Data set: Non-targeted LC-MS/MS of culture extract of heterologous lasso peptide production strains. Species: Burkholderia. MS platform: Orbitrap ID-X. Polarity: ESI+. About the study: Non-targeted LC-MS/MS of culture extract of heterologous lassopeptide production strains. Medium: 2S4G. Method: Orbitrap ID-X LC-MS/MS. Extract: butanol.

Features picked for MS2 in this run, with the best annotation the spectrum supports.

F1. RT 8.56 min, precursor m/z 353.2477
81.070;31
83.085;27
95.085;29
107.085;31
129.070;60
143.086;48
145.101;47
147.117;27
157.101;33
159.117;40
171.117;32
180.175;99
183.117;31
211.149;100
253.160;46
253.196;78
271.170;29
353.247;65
Ion formula C24H33O2+; adduct and structure open. Possibly formed in the source. Estimated probability 1.00.

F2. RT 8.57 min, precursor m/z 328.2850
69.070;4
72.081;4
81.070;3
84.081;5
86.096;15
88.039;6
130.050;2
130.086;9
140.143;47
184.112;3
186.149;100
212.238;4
C19H38NO3+; most likely C19H37NO3 as [M+H]+. No structure assigned. Estimated probability 0.74.

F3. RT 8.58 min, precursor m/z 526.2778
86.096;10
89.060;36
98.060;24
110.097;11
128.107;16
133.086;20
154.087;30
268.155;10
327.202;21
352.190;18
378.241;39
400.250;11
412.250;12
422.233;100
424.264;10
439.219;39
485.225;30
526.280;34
Ion formula C28H41NNaO7+; adduct and structure open. Another ion of the same compound would help confirm this. Estimated probability 0.92.

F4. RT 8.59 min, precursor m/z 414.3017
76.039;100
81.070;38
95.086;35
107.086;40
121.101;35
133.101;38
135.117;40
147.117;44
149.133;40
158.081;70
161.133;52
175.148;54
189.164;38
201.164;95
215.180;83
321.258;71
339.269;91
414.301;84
Ion formula C26H40NO3+; adduct and structure open. Estimated probability 1.00.

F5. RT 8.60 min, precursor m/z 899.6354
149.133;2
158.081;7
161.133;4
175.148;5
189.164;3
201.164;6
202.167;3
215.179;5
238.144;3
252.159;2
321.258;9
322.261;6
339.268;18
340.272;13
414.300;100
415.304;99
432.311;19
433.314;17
Fragments: 432.311 C26H42NO4+, 414.300 C26H40NO3+, 339.268 C24H35O+. Ion formula C52H87N2O10+; adduct and structure open. Class: Steroids and steroid derivatives. Estimated probability 1.00.
Structure candidates for C26H43NO5 [2M+H]+, most likely first: Glycoursodeoxycholic acid, CC(CCC(=O)NCC(=O)O)C1CCC2C3C(O)CC4CC(O)CCC4(C)C3CCC12C: 0.30; Glycohyodeoxycholic acid, CC(CCC(=O)NCC(=O)O)C1CCC2C3CC(O)C4CC(O)CCC4(C)C3CCC12C: 0.07; other: 0.63

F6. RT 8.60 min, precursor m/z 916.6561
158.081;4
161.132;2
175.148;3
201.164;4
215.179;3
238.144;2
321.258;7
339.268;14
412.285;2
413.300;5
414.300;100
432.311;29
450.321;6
No annotation.

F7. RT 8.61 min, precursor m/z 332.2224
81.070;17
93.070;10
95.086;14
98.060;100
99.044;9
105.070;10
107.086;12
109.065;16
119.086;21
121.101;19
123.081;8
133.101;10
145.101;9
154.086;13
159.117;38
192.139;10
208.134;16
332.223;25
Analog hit: 21-hydroxyprogesterone64-85-7 | CC12CCC(=O)C=C1CCC1C2CCC2(C)C(C(=O)CO)CCC12 | [M+H]+ | delta +0.9952 | +N -CH. So [M+H]+ of C20H29NO3. The scaffold is a hypothesis.

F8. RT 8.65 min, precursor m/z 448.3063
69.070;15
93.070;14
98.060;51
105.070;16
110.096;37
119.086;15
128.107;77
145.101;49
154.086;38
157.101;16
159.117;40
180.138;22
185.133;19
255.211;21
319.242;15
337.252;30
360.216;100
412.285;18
Ion formula C26H42NO5+; adduct and structure open. Estimated probability 1.00.

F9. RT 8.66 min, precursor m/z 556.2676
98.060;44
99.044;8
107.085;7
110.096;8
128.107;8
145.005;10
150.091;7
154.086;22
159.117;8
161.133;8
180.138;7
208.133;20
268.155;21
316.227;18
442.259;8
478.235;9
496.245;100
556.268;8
C28H43ClNO8+; most likely C28H42ClNO8 as [M+H]+. No structure assigned. Estimated probability 0.91.
Structure candidates for C28H42ClNO8 [M+H]+, most likely first: Spliceostatin F, CC(=O)OC(C)C=CC(=O)NC1CC(C)C(CC=C(C)C=CC2CC(O)(CCl)CC(CC(=O)O)O2)OC1C: 0.18; other: 0.82

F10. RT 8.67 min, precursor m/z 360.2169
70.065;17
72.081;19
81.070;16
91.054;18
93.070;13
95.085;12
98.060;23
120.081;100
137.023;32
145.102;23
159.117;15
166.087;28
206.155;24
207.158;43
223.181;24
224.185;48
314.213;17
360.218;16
Ion formula C21H30NO4+; adduct and structure open. Possibly formed in the source. Estimated probability 0.94.

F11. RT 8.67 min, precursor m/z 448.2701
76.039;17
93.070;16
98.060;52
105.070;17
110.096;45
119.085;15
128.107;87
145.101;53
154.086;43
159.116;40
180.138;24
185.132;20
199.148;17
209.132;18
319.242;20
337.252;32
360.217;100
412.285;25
Ion formula C25H38NO6+; adduct and structure open. Estimated probability 0.97.

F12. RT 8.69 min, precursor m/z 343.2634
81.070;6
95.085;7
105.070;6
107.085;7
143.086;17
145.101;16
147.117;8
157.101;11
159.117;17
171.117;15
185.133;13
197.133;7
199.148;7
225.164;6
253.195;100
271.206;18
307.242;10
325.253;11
Ion formula C23H35O2+; adduct and structure open. Class: Steroids and steroid derivatives. Estimated probability 1.00.

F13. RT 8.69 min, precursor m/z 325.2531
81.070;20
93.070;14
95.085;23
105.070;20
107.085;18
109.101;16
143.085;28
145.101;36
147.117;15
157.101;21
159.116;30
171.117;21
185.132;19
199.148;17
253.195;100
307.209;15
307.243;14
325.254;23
Ion formula C23H33O+; adduct and structure open. Estimated probability 1.00.

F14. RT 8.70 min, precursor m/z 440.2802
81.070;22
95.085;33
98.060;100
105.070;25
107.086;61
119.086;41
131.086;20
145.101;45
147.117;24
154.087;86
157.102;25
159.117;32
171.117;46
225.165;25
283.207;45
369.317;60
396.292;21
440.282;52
Ion formula C27H38NO4+; adduct and structure open. Estimated probability 0.96.

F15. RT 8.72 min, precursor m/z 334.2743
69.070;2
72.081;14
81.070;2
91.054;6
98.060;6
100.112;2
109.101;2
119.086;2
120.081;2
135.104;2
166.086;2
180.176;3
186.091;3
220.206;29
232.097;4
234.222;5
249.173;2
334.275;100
Ion formula C21H36NO2+; adduct and structure open. Estimated probability 0.99.

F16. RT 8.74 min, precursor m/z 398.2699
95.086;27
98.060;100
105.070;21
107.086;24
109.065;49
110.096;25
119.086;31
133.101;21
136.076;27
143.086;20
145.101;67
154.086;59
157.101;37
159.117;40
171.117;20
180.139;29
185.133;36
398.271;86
Best ion formula, uncertain: C25H36NO3+. Estimated probability 0.59.

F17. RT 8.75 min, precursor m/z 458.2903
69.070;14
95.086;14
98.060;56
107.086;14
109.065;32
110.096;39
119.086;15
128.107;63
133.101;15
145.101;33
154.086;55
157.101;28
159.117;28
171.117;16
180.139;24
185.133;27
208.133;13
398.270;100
Assigned ions: 398.270 C25H36NO3+, 128.107 C7H14NO+. Ion formula C27H40NO5+; adduct and structure open. Estimated probability 1.00.

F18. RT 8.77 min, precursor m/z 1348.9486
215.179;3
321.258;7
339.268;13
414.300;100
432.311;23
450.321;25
No confident match or formula.

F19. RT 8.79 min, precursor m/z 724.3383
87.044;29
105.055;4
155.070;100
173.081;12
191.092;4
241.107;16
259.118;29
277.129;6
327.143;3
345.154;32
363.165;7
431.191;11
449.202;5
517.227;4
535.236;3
C32H54NO17+; most likely C32H50O17 as [M+NH4]+. No structure assigned. Class: Carboxylic acids and derivatives. Estimated probability 1.00.
Structure candidates for C32H50O17 [M+NH4]+, most likely first: CC(O)CC(=O)OC(C)CC(=O)OC(C)CC(=O)OC(C)CC(=O)OC(C)CC(=O)OC(C)CC(=O)OC(C)CC(=O)OC(C)CC(=O)O (in silico): 0.24; other: 0.76

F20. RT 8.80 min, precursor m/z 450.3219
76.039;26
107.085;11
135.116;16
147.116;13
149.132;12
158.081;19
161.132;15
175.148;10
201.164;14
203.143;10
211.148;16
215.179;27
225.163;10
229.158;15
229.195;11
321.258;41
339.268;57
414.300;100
Fragment formulas: 414.300 C26H40NO3+, 339.268 C24H35O+, 321.258 C24H33+, 215.179 C16H23+, 158.081 C7H12NO3+, 76.039 C2H6NO2+. Ion formula C26H44NO5+; adduct and structure open. Class: Steroids and steroid derivatives. Estimated probability 1.00. May be an in-source fragment of F18.

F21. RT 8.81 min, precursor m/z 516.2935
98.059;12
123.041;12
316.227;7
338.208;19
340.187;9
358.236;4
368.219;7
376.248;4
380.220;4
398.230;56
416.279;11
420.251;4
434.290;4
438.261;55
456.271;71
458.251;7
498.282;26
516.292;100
C27H43NNaO7+; most likely C27H43NO7 as [M+Na]+. No structure assigned. Estimated probability 0.99.

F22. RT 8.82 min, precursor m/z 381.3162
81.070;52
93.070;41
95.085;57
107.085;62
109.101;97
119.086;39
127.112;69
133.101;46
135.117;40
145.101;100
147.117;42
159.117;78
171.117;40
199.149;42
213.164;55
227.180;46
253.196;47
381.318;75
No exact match. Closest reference: 24-oxocholesterol (LMST01010133), CC(C)C(=O)CCC(C)C1CCC2C3CC=C4CC(O)CCC4(C)C3CCC12C ([M+H-H2O]+ 383.3308), shifted by -2.0157 (-H2). Ion formula C27H41O+. The formula is firmer than the structure.

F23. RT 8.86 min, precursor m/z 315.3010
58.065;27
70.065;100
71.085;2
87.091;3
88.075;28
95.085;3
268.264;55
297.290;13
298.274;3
Fragment formulas: 268.264 C17H34NO+, 88.075 C4H10NO+, 70.065 C4H8N+. C18H39N2O2+; most likely C18H38N2O2 as [M+H]+. No structure assigned. Estimated probability 0.99.

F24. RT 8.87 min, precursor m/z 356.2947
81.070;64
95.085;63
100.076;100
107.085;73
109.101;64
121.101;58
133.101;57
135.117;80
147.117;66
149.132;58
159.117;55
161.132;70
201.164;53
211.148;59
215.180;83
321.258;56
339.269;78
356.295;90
Ion formula C24H38NO+; adduct and structure open. Estimated probability 0.99.

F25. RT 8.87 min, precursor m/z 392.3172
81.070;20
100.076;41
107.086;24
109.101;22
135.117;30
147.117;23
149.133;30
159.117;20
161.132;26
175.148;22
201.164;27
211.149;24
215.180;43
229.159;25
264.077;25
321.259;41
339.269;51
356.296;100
Ion formula C24H42NO3+; adduct and structure open. Estimated probability 0.93.

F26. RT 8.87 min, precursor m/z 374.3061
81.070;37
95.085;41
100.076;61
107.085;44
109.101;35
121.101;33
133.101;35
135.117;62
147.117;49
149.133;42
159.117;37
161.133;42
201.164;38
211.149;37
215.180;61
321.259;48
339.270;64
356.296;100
Fragments: 356.296 C24H38NO+, 339.270 C24H35O+. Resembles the [M+H-H2O]+ spectrum of glycodeoxycholic acid (CC(CCC(=O)NCC(=O)O)C1CCC2C3CCC4CC(O)CCC4(C)C3CC(O)C12C, m/z 432.3108); the precursor differs by -C2H2O2. Ion formula C24H40NO2+. The scaffold is a hypothesis.

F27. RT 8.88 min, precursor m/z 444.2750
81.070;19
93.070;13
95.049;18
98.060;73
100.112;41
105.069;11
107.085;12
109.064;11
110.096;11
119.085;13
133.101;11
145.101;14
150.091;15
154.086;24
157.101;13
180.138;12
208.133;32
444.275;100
Fragment formulas: 208.133 C12H18NO2+, 154.086 C8H12NO2+, 100.112 C6H14N+, 98.060 C5H8NO+. Ion formula C26H38NO5+; adduct and structure open. Estimated probability 0.99.

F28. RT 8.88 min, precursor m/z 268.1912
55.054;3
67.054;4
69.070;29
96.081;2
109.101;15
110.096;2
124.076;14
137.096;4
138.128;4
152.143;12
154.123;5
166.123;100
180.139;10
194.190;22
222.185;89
C15H26NO3+; most likely C15H25NO3 as [M+H]+. No structure assigned. Estimated probability 0.94.

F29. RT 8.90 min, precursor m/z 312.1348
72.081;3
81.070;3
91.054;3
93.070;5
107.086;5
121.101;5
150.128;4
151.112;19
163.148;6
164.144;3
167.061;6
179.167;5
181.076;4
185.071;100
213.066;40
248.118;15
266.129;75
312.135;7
Main product ions: 266.129 C16H16N3O+, 185.071 C11H9N2O+. C17H18N3O3+; most likely C17H17N3O3 as [M+H]+. No structure assigned. Estimated probability 0.95.
Structure candidates for C17H17N3O3 [M+H]+, most likely first: CC(C)C(NC(=O)c1cc2c(cn1)[nH]c1ccccc12)C(=O)O: 0.31; CC(C)C(NC(=O)c1nccc2c1[nH]c1ccccc12)C(=O)O (in silico): 0.09; other: 0.60
